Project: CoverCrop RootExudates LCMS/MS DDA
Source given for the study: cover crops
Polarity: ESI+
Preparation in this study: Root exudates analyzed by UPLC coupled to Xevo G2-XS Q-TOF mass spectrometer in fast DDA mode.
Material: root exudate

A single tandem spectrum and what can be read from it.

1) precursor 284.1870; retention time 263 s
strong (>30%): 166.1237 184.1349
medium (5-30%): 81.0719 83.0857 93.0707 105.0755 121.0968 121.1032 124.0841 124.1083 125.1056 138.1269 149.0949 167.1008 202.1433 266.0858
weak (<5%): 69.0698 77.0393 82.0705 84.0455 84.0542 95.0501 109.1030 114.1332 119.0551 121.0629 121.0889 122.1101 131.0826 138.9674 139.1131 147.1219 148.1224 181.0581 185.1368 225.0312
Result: Composition C15H26NO4+; not identified further. Confidence 0.92.
Annotated peaks: 77.0393 = C6H5+ | 83.0857 = C6H11+ | 84.0455 = C4H6NO+ | 93.0707 = C7H9+ | 138.1269 = C9H16N+ | 149.0949 = C10H13O+ | 166.1237 = C10H16NO+ | 184.1349 = C10H18NO2+ | 202.1433 = C10H20NO3+
